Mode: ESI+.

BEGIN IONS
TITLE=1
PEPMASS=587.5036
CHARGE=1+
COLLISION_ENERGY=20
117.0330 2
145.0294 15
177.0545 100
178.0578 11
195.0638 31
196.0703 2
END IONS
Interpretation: Ion formula C38H67O4+; adduct and structure open. Likely class: Cinnamic acids and derivatives. (p = 0.99). Retention 6.5 min.
Peak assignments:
  195.0638 C10H11O4+
  177.0545 C10H9O3+
  145.0294 C9H5O2+

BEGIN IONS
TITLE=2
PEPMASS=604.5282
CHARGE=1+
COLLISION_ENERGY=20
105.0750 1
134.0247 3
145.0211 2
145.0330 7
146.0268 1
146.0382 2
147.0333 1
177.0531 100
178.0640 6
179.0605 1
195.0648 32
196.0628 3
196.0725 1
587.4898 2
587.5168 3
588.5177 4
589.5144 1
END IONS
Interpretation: Likely formula C38H66O4 ([M+NH4]+, ion C38H70NO4+). Likely class: Cinnamic acids and derivatives. (p = 0.95). Retention 6.6 min.
Peak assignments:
  195.0648 C10H11O4+
  177.0531 C10H9O3+
Chance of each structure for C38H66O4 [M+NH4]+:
  octacosyl (E)-3-(4-hydroxy-3-methoxyphenyl)prop-2-enoate, CCCCCCCCCCCCCCCCCCCCCCCCCCCCOC(=O)C=Cc1ccc(O)c(OC)c1: 0.46
  Erythrinasinate A, CCCCCCCCCCCCCCCCCCCCCCCCCCCCOC(=O)C=Cc1ccc(OC)c(O)c1: 0.04
  none of these: 0.50

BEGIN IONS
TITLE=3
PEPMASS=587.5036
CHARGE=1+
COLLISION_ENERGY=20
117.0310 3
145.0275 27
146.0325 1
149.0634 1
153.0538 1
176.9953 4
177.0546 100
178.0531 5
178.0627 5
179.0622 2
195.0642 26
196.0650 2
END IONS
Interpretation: Ion formula C38H67O4+; adduct and structure open. Likely class: Cinnamic acids and derivatives. (p = 0.99). Retention 6.6 min.
Peak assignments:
  195.0642 C10H11O4+
  177.0546 C10H9O3+
  145.0275 C9H5O2+

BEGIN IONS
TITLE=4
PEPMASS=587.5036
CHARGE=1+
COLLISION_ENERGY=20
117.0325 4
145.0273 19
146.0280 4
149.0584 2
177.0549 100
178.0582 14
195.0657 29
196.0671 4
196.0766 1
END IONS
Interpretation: Ion formula C38H67O4+; adduct and structure open. (p = 0.99). Retention 6.6 min.
Peak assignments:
  195.0657 C10H11O4+
  177.0549 C10H9O3+
  145.0273 C9H5O2+

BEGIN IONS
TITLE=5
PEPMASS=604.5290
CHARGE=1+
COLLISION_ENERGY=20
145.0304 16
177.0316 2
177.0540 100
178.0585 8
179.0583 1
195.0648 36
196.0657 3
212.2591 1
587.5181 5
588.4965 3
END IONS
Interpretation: Likely formula C38H66O4 ([M+NH4]+, ion C38H70NO4+). Likely class: Cinnamic acids and derivatives. (p = 0.95). Retention 6.6 min.
Peak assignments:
  195.0648 C10H11O4+
  177.0540 C10H9O3+
Chance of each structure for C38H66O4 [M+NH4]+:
  octacosyl (E)-3-(4-hydroxy-3-methoxyphenyl)prop-2-enoate, CCCCCCCCCCCCCCCCCCCCCCCCCCCCOC(=O)C=Cc1ccc(O)c(OC)c1: 0.46
  Erythrinasinate A, CCCCCCCCCCCCCCCCCCCCCCCCCCCCOC(=O)C=Cc1ccc(OC)c(O)c1: 0.04
  none of these: 0.50

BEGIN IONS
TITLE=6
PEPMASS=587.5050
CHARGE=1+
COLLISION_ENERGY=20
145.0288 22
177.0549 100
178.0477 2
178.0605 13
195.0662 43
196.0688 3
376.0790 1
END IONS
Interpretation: Ion formula C38H67O4+; adduct and structure open. Likely class: Cinnamic acids and derivatives. (p = 0.99). Retention 6.6 min.
Peak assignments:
  195.0662 C10H11O4+
  177.0549 C10H9O3+
  145.0288 C9H5O2+

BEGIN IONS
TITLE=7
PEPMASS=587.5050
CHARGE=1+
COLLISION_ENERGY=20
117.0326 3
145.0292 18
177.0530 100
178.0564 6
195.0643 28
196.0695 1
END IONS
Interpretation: Ion formula C38H67O4+; adduct and structure open. (p = 0.99). Retention 6.6 min.
Peak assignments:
  195.0643 C10H11O4+
  177.0530 C10H9O3+
  145.0292 C9H5O2+

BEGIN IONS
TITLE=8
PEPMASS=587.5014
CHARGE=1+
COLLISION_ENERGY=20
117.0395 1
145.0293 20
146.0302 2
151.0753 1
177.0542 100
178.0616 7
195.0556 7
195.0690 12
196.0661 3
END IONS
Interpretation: Ion formula C38H67O4+; adduct and structure open. Likely class: Cinnamic acids and derivatives. (p = 0.99). Retention 6.6 min.
Peak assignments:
  177.0542 C10H9O3+
  145.0293 C9H5O2+

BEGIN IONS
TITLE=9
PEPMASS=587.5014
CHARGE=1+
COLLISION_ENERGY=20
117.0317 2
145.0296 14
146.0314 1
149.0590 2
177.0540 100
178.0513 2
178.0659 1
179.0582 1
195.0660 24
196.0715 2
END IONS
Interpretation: Ion formula C38H67O4+; adduct and structure open. Likely class: Cinnamic acids and derivatives. (p = 0.99). Retention 6.6 min.
Peak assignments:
  195.0660 C10H11O4+
  177.0540 C10H9O3+
  145.0296 C9H5O2+

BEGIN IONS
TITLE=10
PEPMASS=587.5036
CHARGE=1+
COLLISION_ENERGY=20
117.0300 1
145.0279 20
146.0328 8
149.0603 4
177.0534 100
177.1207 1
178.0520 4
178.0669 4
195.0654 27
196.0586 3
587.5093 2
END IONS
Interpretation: Ion formula C38H67O4+; adduct and structure open. Likely class: Cinnamic acids and derivatives. (p = 0.99). Retention 6.6 min.
Peak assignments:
  587.5093 C38H67O4+ (precursor)
  195.0654 C10H11O4+
  177.0534 C10H9O3+
  149.0603 C9H9O2+
  145.0279 C9H5O2+

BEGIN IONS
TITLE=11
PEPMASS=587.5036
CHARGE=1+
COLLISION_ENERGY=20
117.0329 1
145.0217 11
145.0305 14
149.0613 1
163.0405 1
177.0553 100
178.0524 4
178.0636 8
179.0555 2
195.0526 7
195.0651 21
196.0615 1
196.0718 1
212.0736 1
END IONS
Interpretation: Ion formula C38H67O4+; adduct and structure open. Likely class: Cinnamic acids and derivatives. (p = 0.99). Retention 6.6 min.
Peak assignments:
  195.0651 C10H11O4+
  177.0553 C10H9O3+

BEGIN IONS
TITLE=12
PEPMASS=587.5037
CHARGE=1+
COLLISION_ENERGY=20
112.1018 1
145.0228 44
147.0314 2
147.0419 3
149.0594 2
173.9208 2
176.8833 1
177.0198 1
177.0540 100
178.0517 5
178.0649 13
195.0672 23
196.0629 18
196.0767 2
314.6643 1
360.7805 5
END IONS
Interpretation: Ion formula C38H67O4+; adduct and structure open. Another ion of the same compound would help confirm this. (p = 0.90). Retention 6.6 min.
Peak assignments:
  195.0672 C10H11O4+
  177.0540 C10H9O3+

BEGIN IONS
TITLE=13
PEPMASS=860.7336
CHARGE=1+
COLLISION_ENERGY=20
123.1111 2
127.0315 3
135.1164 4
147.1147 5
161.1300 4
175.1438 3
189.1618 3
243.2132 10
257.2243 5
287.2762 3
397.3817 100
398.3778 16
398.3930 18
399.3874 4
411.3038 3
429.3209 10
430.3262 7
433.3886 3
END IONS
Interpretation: CCCCCCCCCCCCCCCCCC(=O)OCC1OC(OC2CCC3(C)C(=CCC4C3CCC3(C)C(C(C)CCC(CC)C(C)C)CCC43)C2)C(O)C(O)C1O or a close isomer (C53H94O7, [M+NH4]+). Likely class: Steroids and steroid derivatives. (p = 0.92). Retention 6.6 min.
Peak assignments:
  429.3209 C24H45O6+
  398.3778 C28H48N+
  397.3817 C29H49+
  257.2243 C19H29+
  243.2132 C18H27+
Chance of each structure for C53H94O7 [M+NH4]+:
  CCCCCCCCCCCCCCCCCC(=O)OCC1OC(OC2CCC3(C)C(=CCC4C3CCC3(C)C(C(C)CCC(CC)C(C)C)CCC43)C2)C(O)C(O)C1O: 0.16
  CCCCCCCCCCCCCCCCCC(=O)OC1C(CO)OC(OC2CCC3(C)C(=CCC4C3CCC3(C)C(C(C)CCC(CC)C(C)C)CCC43)C2)C(O)C1O (in silico): 0.03
  none of these: 0.81

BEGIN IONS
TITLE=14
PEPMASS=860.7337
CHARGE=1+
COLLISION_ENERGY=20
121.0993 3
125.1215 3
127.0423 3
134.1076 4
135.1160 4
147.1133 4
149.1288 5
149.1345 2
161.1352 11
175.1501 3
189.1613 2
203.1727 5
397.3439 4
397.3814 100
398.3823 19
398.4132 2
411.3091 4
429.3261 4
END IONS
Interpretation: C53H94O7, [M+NH4]+: C(CC)(CCC(C)C1CCC2C3CC=C4CC(OC5OC(COC(=O)CCCCCCCCCCCCCCCCC)C(O)C(O)C5O)CCC4(C)C3CCC12C)C(C)C or an isomer (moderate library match). Chain, branch and double-bond positions are not determined. Class: Lipids and lipid-like molecules > Steroids and steroid derivatives. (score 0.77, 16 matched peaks). Retention 6.6 min.
Peak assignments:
  397.3814 C29H49+
  175.1501 C13H19+
  135.1160 C10H15+

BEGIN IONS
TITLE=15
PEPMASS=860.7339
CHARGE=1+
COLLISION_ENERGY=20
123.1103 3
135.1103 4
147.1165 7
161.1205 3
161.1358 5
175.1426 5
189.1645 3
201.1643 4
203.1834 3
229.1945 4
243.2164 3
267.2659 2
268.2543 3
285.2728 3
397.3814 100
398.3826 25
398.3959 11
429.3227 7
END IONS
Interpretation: Ion formula C53H98NO7+; adduct and structure open. Likely class: Steroids and steroid derivatives. (p = 0.99). Retention 6.7 min.
Peak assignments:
  429.3227 C24H45O6+
  398.3959 C25H52NO2+
  397.3814 C29H49+
  229.1945 C17H25+
  147.1165 C11H15+

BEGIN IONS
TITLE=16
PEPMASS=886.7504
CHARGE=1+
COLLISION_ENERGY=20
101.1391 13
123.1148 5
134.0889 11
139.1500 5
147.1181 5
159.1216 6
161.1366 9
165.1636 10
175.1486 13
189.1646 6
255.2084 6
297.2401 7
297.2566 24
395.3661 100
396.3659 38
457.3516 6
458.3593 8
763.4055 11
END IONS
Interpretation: Ion formula C55H100NO7+; adduct and structure open. Likely class: Steroids and steroid derivatives. (p = 0.95). Retention 6.8 min.
Peak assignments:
  396.3659 C28H46N+
  395.3661 C29H47+
  297.2566 C22H33+
  297.2401 C18H33O3+
  255.2084 C19H27+
  189.1646 C14H21+
  175.1486 C13H19+
  165.1636 C12H21+
  147.1181 C11H15+

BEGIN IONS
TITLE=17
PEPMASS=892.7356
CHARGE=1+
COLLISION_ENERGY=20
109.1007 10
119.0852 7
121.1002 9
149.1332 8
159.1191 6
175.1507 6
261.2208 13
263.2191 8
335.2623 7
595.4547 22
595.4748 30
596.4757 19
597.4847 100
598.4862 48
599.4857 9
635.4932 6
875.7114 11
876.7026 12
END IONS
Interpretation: Ion formula C57H98NO6+; adduct and structure open. (p = 0.99). Retention 7.4 min.
Peak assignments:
  876.7026 C56H94NO6+ (CH4 lost)
  875.7114 C57H95O6+ (NH3 lost)
  597.4847 C39H65O4+
  595.4748 C39H63O4+
  263.2191 C14H31O4+
  261.2208 C18H29O+
  149.1332 C11H17+
  121.1002 C9H13+
  119.0852 C9H11+
  109.1007 C8H13+

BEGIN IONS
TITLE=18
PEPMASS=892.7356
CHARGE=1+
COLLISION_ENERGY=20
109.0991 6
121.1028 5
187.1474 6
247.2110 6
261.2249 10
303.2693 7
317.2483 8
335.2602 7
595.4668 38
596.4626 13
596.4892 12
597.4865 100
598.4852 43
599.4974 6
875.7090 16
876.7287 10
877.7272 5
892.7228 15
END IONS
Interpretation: Ion formula C57H98NO6+; adduct and structure open. (p = 0.99). Retention 7.4 min.
Peak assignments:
  875.7090 C57H95O6+ (NH3 lost)
  599.4974 C39H67O4+
  598.4852 C38H64NO4+
  597.4865 C39H65O4+
  596.4892 C35H66NO6+
  596.4626 C38H62NO4+
  595.4668 C39H63O4+
  335.2602 C21H35O3+
  317.2483 C21H33O2+
  303.2693 C21H35O+
  187.1474 C14H19+
  121.1028 C9H13+

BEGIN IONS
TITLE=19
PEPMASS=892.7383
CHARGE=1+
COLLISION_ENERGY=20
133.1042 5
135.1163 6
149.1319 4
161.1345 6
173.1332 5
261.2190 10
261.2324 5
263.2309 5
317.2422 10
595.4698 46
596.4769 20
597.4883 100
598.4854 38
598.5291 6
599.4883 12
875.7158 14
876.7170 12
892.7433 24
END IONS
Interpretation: Ion formula C57H98NO6+; adduct and structure open. (p = 0.99). Retention 7.4 min.
Peak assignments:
  892.7433 C57H98NO6+ (precursor)
  875.7158 C57H95O6+ (NH3 lost)
  598.5291 C43H68N+
  598.4854 C38H64NO4+
  597.4883 C39H65O4+
  595.4698 C39H63O4+
  261.2190 C18H29O+
  173.1332 C13H17+
  149.1319 C11H17+
  135.1163 C10H15+

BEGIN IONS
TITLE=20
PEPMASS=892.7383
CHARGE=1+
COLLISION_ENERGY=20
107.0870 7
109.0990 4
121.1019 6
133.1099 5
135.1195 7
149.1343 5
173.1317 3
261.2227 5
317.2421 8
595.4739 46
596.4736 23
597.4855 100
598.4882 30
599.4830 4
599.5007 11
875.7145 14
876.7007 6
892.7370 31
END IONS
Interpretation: Ion formula C57H98NO6+; adduct and structure open. Likely class: Glycerolipids. (p = 0.99). Retention 7.4 min.
Peak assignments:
  892.7370 C57H98NO6+ (precursor)
  876.7007 C56H94NO6+ (CH4 lost)
  875.7145 C57H95O6+ (NH3 lost)
  599.5007 C39H67O4+
  597.4855 C39H65O4+
  596.4736 C38H62NO4+
  595.4739 C39H63O4+
  261.2227 C18H29O+
  149.1343 C11H17+
  121.1019 C9H13+
  107.0870 C8H11+

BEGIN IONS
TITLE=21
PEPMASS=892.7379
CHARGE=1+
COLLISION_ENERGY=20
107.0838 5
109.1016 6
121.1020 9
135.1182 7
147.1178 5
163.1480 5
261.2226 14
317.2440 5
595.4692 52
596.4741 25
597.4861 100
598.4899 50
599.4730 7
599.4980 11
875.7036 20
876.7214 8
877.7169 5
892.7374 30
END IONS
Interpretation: Ion formula C57H98NO6+; adduct and structure open. (p = 0.99). Retention 7.4 min.
Peak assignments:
  892.7374 C57H98NO6+ (precursor)
  599.4980 C39H67O4+
  599.4730 C38H63O5+
  597.4861 C39H65O4+
  595.4692 C39H63O4+
  317.2440 C21H33O2+
  261.2226 C18H29O+
  163.1480 C12H19+
  147.1178 C11H15+
  135.1182 C10H15+
  121.1020 C9H13+
  109.1016 C8H13+
  107.0838 C8H11+

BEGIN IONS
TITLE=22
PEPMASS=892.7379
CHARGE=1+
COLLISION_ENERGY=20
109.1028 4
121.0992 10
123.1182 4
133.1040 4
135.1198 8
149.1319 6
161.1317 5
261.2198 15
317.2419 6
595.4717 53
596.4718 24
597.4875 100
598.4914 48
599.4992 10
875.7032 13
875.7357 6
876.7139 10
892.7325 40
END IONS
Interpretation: Ion formula C57H98NO6+; adduct and structure open. Likely class: Glycerolipids. (p = 0.99). Retention 7.4 min.
Peak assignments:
  892.7325 C57H98NO6+ (precursor)
  876.7139 C56H94NO6+ (CH4 lost)
  599.4992 C39H67O4+
  597.4875 C39H65O4+
  596.4718 C38H62NO4+
  595.4717 C39H63O4+
  261.2198 C18H29O+
  161.1317 C12H17+
  149.1319 C11H17+
  123.1182 C9H15+
  109.1028 C8H13+

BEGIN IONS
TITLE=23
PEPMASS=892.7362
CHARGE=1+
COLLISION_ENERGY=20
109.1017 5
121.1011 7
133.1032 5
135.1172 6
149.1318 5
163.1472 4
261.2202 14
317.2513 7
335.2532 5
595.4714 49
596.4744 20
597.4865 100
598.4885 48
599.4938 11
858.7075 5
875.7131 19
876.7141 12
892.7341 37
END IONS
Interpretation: Ion formula C57H98NO6+; adduct and structure open. Likely class: Glycerolipids. (p = 0.99). Retention 7.4 min.
Peak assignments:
  892.7341 C57H98NO6+ (precursor)
  876.7141 C56H94NO6+ (CH4 lost)
  875.7131 C57H95O6+ (NH3 lost)
  597.4865 C39H65O4+
  595.4714 C39H63O4+
  261.2202 C18H29O+
  163.1472 C12H19+
  149.1318 C11H17+
  135.1172 C10H15+
  121.1011 C9H13+
  109.1017 C8H13+

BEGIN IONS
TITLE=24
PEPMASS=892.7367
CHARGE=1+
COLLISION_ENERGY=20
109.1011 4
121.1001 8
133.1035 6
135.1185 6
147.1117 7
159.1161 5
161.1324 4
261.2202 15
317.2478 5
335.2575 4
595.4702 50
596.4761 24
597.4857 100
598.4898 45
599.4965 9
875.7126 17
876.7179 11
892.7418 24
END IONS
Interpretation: Ion formula C57H98NO6+; adduct and structure open. Likely class: Glycerolipids. (p = 0.99). Retention 7.4 min.
Peak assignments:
  892.7418 C57H98NO6+ (precursor)
  875.7126 C57H95O6+ (NH3 lost)
  597.4857 C39H65O4+
  595.4702 C39H63O4+
  335.2575 C21H35O3+
  317.2478 C21H33O2+
  261.2202 C18H29O+
  161.1324 C12H17+
  159.1161 C12H15+
  135.1185 C10H15+
  121.1001 C9H13+
  109.1011 C8H13+

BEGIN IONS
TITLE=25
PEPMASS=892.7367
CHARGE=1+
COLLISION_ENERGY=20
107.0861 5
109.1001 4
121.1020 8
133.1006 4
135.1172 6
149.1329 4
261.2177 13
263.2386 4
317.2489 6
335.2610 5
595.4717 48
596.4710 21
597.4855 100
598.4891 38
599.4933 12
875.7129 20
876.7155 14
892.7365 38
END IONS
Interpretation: Ion formula C57H98NO6+; adduct and structure open. Likely class: Glycerolipids. (p = 0.99). Retention 7.5 min.
Peak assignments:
  892.7365 C57H98NO6+ (precursor)
  876.7155 C56H94NO6+ (CH4 lost)
  875.7129 C57H95O6+ (NH3 lost)
  597.4855 C39H65O4+
  596.4710 C38H62NO4+
  595.4717 C39H63O4+
  317.2489 C21H33O2+
  263.2386 C18H31O+
  149.1329 C11H17+
  135.1172 C10H15+
  121.1020 C9H13+
  109.1001 C8H13+
  107.0861 C8H11+

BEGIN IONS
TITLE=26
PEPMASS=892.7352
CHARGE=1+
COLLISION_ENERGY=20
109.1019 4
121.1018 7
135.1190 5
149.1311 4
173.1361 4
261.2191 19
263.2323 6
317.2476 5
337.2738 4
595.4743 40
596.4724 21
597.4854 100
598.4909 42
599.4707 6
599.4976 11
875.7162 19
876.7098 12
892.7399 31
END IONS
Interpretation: Ion formula C57H98NO6+; adduct and structure open. (p = 0.99). Retention 7.5 min.
Peak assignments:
  892.7399 C57H98NO6+ (precursor)
  876.7098 C56H94NO6+ (CH4 lost)
  875.7162 C57H95O6+ (NH3 lost)
  599.4976 C39H67O4+
  599.4707 C38H63O5+
  597.4854 C39H65O4+
  596.4724 C38H62NO4+
  595.4743 C39H63O4+
  337.2738 C21H37O3+
  317.2476 C21H33O2+
  261.2191 C18H29O+
  149.1311 C11H17+
  121.1018 C9H13+

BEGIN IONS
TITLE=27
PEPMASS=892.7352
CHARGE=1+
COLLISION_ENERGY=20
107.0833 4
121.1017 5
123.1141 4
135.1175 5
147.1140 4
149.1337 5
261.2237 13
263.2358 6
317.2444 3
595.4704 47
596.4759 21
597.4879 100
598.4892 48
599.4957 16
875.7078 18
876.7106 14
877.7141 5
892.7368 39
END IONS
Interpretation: Ion formula C57H98NO6+; adduct and structure open. Likely class: Glycerolipids. (p = 0.99). Retention 7.5 min.
Peak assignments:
  892.7368 C57H98NO6+ (precursor)
  876.7106 C56H94NO6+ (CH4 lost)
  875.7078 C57H95O6+ (NH3 lost)
  597.4879 C39H65O4+
  595.4704 C39H63O4+
  263.2358 C18H31O+
  261.2237 C18H29O+
  149.1337 C11H17+
  135.1175 C10H15+
  121.1017 C9H13+

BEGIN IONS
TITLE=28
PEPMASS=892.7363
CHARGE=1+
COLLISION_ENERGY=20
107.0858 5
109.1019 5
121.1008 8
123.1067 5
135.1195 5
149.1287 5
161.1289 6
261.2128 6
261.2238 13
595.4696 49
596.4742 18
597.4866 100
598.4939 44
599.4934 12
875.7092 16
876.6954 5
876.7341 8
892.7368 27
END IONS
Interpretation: [M+NH4]+ of TG 54:8, C57H94O6 (rule-based lipid annotation). Retention 7.5 min.
Peak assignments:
  892.7368 C57H98NO6+ (precursor)
  875.7092 C57H95O6+ (NH3 lost)
  597.4866 C39H65O4+
  595.4696 C39H63O4+
  261.2238 C18H29O+
  121.1008 C9H13+
  109.1019 C8H13+
  107.0858 C8H11+

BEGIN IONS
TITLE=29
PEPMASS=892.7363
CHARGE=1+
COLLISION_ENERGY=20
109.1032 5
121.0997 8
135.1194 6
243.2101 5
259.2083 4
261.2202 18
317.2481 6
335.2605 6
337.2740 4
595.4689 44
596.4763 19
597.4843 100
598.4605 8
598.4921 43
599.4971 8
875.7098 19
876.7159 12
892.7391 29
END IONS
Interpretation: triacylglycerol; TG 54:8; C57H94O6; [M+NH4]+. Retention 7.5 min.
Peak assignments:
  892.7391 C57H98NO6+ (precursor)
  876.7159 C56H94NO6+ (CH4 lost)
  875.7098 C57H95O6+ (NH3 lost)
  597.4843 C39H65O4+
  595.4689 C39H63O4+
  337.2740 C21H37O3+
  317.2481 C21H33O2+
  261.2202 C18H29O+
  259.2083 C18H27O+
  243.2101 C18H27+
  121.0997 C9H13+

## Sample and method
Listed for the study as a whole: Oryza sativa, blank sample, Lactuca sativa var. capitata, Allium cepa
Acquired on: Waters Xevo G2 Q-Tof
Sample metadata: cultivar: Danshaku; tissue: subterranean tuber epidermis; organism: Solanum tuberosum
Title: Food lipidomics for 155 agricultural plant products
